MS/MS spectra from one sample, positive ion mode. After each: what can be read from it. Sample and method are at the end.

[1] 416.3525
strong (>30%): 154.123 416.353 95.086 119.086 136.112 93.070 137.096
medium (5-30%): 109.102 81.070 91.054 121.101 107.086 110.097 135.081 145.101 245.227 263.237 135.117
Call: Ion formula C27H46NO2+; adduct and structure open. (p = 1.00). tR 686 s.
Peak assignments: 416.353 C27H46NO2+ (precursor); 263.237 C18H31O+ (C9H15NO lost); 245.227 C18H29+ (C9H17NO2 lost); 154.123 C9H16NO+; 145.101 C11H13+; 137.096 C9H13O+; 136.112 C9H14N+; 135.117 C10H15+; 135.081 C9H11O+; 121.101 C9H13+; 119.086 C9H11+; 110.097 C7H12N+; 109.102 C8H13+; 107.086 C8H11+; 95.086 C7H11+; 93.070 C7H9+; 91.054 C7H7+; 81.070 C6H9+

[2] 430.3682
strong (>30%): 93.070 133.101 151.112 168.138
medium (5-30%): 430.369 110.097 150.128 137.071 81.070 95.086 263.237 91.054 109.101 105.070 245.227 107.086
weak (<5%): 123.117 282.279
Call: Ion formula C28H48NO2+; adduct and structure open. (p = 1.00). tR 688 s.
Peak assignments: 430.369 C28H48NO2+ (precursor); 263.237 C18H31O+ (C10H17NO lost); 245.227 C18H29+ (C10H19NO2 lost); 168.138 C10H18NO+; 151.112 C10H15O+; 150.128 C10H16N+; 133.101 C10H13+; 123.117 C9H15+; 110.097 C7H12N+; 109.101 C8H13+; 107.086 C8H11+; 105.070 C8H9+; 95.086 C7H11+; 93.070 C7H9+; 91.054 C7H7+; 81.070 C6H9+

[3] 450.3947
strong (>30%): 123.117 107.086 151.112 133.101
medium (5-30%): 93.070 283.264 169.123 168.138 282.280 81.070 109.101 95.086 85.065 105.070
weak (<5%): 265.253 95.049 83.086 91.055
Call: Ion formula probably C28H52NO3+. (p = 0.81). tR 691 s.
Peak assignments: 283.264 C18H35O2+ (C10H17NO lost); 282.280 C18H36NO+ (C10H16O2 lost); 265.253 C18H33O+ (C10H19NO2 lost); 169.123 C10H17O2+; 168.138 C10H18NO+; 151.112 C10H15O+; 133.101 C10H13+; 123.117 C9H15+; 109.101 C8H13+; 107.086 C8H11+; 105.070 C8H9+; 95.086 C7H11+; 95.049 C6H7O+; 93.070 C7H9+; 91.055 C7H7+; 85.065 C5H9O+; 83.086 C6H11+; 81.070 C6H9+

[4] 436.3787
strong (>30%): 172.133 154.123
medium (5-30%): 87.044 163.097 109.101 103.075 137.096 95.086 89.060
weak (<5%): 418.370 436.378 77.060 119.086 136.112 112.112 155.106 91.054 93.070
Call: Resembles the [M+H]+ spectrum of FA 18:1 amide of gamma-aminobutyric acid (m/z 368.3159); the precursor differs by +C5H8. Ion C27H50NO3+, neutral C27H49NO3. The formula is firmer than the structure. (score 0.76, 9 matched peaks). tR 692 s.
Peak assignments: 436.378 C27H50NO3+ (precursor); 172.133 C9H18NO2+; 155.106 C9H15O2+; 154.123 C9H16NO+; 109.101 C8H13+; 95.086 C7H11+; 93.070 C7H9+; 91.054 C7H7+; 87.044 C4H7O2+

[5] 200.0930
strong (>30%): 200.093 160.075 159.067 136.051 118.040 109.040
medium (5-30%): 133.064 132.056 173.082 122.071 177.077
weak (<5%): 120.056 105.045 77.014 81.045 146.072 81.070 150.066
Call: Ion formula C10H10N5+; adduct and structure open. (p = 0.93). tR 692 s.
Peak assignments: 200.093 C10H10N5+ (precursor); 173.082 C9H9N4+ (HCN lost); 160.075 C8H8N4+•; 159.067 C8H7N4+ (C2H3N lost); 133.064 C7H7N3+•; 132.056 C7H6N3+ (C3H4N2 lost); 122.071 C6H8N3+ (C4H2N2 lost); 120.056 C6H6N3+ (C4H4N2 lost); 118.040 C6H4N3+ (C4H6N2 lost); 105.045 C6H5N2+ (C4H5N3 lost)

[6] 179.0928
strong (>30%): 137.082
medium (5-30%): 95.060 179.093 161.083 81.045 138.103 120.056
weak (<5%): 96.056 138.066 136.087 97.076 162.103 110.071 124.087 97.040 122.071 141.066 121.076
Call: Ion formula C8H11N4O+; adduct and structure open. (p = 0.99). tR 694 s.
Peak assignments: 179.093 C8H11N4O+ (precursor); 161.083 C8H9N4+ (H2O lost); 138.066 C6H8N3O+ (C2H3N lost); 137.082 C6H9N4+ (C2H2O lost); 120.056 C6H6N3+ (C2H5NO lost); 96.056 C4H6N3+ (C4H5NO lost); 95.060 C5H7N2+ (C3H4N2O lost); 81.045 C4H5N2+ (C4H6N2O lost)

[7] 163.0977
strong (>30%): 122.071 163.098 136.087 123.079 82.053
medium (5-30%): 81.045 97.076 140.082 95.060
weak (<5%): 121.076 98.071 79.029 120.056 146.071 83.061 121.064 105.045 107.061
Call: Ion formula C8H11N4+; adduct and structure open. (p = 1.00). tR 698 s.
Peak assignments: 163.098 C8H11N4+ (precursor); 136.087 C7H10N3+ (HCN lost); 123.079 C6H9N3+•; 122.071 C6H8N3+ (C2H3N lost); 97.076 C5H9N2+ (C3H2N2 lost); 95.060 C5H7N2+ (C3H4N2 lost); 81.045 C4H5N2+ (C4H6N2 lost)

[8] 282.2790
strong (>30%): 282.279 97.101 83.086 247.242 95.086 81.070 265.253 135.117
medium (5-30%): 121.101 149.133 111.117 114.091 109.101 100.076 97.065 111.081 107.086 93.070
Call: Ion formula C18H36NO+; adduct and structure open. (p = 1.00). tR 698 s.
Peak assignments: 282.279 C18H36NO+ (precursor); 265.253 C18H33O+ (NH3 lost); 247.242 C18H31+ (H2O + NH3 lost); 149.133 C11H17+ (C7H19NO lost); 135.117 C10H15+ (C8H21NO lost); 121.101 C9H13+ (C9H23NO lost); 114.091 C6H12NO+ (C12H24 lost); 111.117 C8H15+ (C10H21NO lost); 111.081 C7H11O+ (C11H25N lost); 109.101 C8H13+ (C10H23NO lost); 107.086 C8H11+ (C10H25NO lost); 100.076 C5H10NO+ (C13H26 lost); 97.101 C7H13+ (C11H23NO lost); 97.065 C6H9O+ (C12H27N lost); 95.086 C7H11+ (C11H25NO lost); 93.070 C7H9+ (C11H27NO lost); 83.086 C6H11+ (C12H25NO lost); 81.070 C6H9+

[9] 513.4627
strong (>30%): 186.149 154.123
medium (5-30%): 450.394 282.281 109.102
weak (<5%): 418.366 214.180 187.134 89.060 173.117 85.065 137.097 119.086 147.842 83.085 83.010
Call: Ion formula probably C30H61N2O4+. (p = 0.85). tR 703 s.
Peak assignments: 450.394 C28H52NO3+ (C2H9NO lost); 186.149 C10H20NO2+; 154.123 C9H16NO+; 109.102 C8H13+

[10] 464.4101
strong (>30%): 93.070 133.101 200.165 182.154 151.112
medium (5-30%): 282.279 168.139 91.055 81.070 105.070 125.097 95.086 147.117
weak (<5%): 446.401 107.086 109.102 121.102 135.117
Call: C29H54NO3+; most likely C29H53NO3 as [M+H]+. No structure assigned. (p = 0.85). tR 711 s.
Peak assignments: 282.279 C18H36NO+ (C11H18O2 lost); 200.165 C11H22NO2+; 182.154 C11H20NO+; 168.139 C10H18NO+; 151.112 C10H15O+; 147.117 C11H15+; 133.101 C10H13+; 125.097 C8H13O+; 109.102 C8H13+; 107.086 C8H11+; 105.070 C8H9+; 95.086 C7H11+; 93.070 C7H9+; 91.055 C7H7+; 81.070 C6H9+

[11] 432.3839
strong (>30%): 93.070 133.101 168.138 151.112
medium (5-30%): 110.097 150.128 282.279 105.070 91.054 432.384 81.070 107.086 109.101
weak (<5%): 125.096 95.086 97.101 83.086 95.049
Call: C28H50NO2+; most likely C28H49NO2 as [M+H]+. No structure assigned. (p = 0.77). tR 713 s.
Peak assignments: 432.384 C28H50NO2+ (precursor); 282.279 C18H36NO+ (C10H14O lost); 168.138 C10H18NO+; 151.112 C10H15O+; 150.128 C10H16N+; 133.101 C10H13+; 125.096 C8H13O+; 110.097 C7H12N+; 109.101 C8H13+; 107.086 C8H11+; 105.070 C8H9+; 93.070 C7H9+; 91.054 C7H7+; 81.070 C6H9+

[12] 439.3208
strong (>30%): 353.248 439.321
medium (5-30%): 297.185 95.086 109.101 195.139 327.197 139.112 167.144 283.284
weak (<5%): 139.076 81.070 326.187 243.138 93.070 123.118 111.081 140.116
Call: Ion formula C29H43O3+; adduct and structure open. (p = 0.97). tR 715 s.
Peak assignments: 439.321 C29H43O3+ (precursor); 353.248 C24H33O2+ (C5H10O lost); 297.185 C20H25O2+ (C9H18O lost); 243.138 C16H19O2+ (C13H24O lost); 195.139 C12H19O2+; 167.144 C11H19O+; 139.112 C9H15O+; 139.076 C8H11O2+; 109.101 C8H13+; 95.086 C7H11+; 81.070 C6H9+

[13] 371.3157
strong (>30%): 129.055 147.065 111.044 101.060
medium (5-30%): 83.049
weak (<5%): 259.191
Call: Level 2: Di(2-ethylhexyl) adipate | C22H42O4 | [M+H]+ | CCCCC(CC)COC(=O)CCCCC(=O)OCC(CC)CCCC. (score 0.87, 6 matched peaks). tR 719 s.
Peak assignments: 259.191 C14H27O4+ (*OC(=O)CCCCC(=O)OCC(CC)CCCC); 147.065 C6H11O4+; 129.055 C6H9O3+; 111.044 C6H7O2+; 101.060 C5H9O2+; 83.049 C5H7O+

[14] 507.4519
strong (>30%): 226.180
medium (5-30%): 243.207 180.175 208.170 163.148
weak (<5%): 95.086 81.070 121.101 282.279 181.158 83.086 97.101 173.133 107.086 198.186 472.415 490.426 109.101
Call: Ion formula C31H59N2O3+; adduct and structure open. (p = 0.96). tR 722 s.
Peak assignments: 243.207 C13H27N2O2+; 226.180 C13H24NO2+; 208.170 C13H22NO+; 180.175 C12H22N+; 163.148 C12H19+; 95.086 C7H11+; 81.070 C6H9+

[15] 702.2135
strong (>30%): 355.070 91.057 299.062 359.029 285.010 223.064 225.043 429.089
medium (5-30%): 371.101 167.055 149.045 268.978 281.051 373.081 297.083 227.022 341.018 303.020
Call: Not annotated. tR 724 s.

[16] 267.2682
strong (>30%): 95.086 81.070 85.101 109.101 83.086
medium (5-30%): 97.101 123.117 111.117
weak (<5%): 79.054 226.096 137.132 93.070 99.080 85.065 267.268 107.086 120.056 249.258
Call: Ion formula C18H35O+; adduct and structure open. (p = 1.00). tR 724 s.
Peak assignments: 267.268 C18H35O+ (precursor); 123.117 C9H15+ (C9H20O lost); 111.117 C8H15+ (C10H20O lost); 109.101 C8H13+ (C10H22O lost); 97.101 C7H13+ (C11H22O lost); 95.086 C7H11+ (C11H24O lost); 85.101 C6H13+ (C12H22O lost); 83.086 C6H11+ (C12H24O lost); 81.070 C6H9+ (C12H26O lost)
Structure candidates for C18H36O2 [M+H-H2O]+, most likely first: stearic acid, CCCCCCCCCCCCCCCCCC(=O)O (0.10); other (0.90)

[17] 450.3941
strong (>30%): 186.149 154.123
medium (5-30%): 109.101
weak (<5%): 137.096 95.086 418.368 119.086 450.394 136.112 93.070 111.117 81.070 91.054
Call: Ion formula C28H52NO3+; adduct and structure open. Likely class: Fatty Acyls. (p = 1.00). tR 725 s.
Peak assignments: 450.394 C28H52NO3+ (precursor); 186.149 C10H20NO2+; 154.123 C9H16NO+; 109.101 C8H13+

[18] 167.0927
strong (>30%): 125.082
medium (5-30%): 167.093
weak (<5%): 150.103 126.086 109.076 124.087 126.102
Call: C7H11N4O+; most likely C7H10N4O as [M+H]+. No structure assigned. (p = 0.95). tR 726 s.
Peak assignments: 167.093 C7H11N4O+ (precursor); 125.082 C5H9N4+ (C2H2O lost)
Structure candidates for C7H10N4O [M+H]+, most likely first: CC(=O)Nc1nc(C)nc(C)n1 (in silico) (0.06); CC(=O)Nc1nnc(C)c(C)n1 (in silico) (0.05); N-[6-(methylamino)pyrimidin-4-yl]acetamide, CNc1cc(NC(C)=O)ncn1 (0.04); other (0.85)

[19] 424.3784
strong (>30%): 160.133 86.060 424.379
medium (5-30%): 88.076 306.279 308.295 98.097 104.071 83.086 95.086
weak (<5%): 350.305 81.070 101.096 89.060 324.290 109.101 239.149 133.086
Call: C26H50NO3+; most likely C26H49NO3 as [M+H]+. No structure assigned. (p = 0.73). tR 727 s.
Peak assignments: 424.379 C26H50NO3+ (precursor); 350.305 C22H40NO2+ (C4H10O lost); 308.295 C20H38NO+ (C6H12O2 lost); 306.279 C20H36NO+ (C6H14O2 lost); 160.133 C8H18NO2+; 104.071 C4H10NO2+; 98.097 C6H12N+; 95.086 C7H11+; 88.076 C4H10NO+; 86.060 C4H8NO+; 83.086 C6H11+

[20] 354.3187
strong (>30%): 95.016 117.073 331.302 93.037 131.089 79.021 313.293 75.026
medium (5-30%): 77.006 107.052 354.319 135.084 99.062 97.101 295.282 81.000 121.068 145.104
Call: No annotation. tR 728 s.

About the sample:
Source given for the study: environmental samples
Mass spectrometer: Q Exactive
Preparation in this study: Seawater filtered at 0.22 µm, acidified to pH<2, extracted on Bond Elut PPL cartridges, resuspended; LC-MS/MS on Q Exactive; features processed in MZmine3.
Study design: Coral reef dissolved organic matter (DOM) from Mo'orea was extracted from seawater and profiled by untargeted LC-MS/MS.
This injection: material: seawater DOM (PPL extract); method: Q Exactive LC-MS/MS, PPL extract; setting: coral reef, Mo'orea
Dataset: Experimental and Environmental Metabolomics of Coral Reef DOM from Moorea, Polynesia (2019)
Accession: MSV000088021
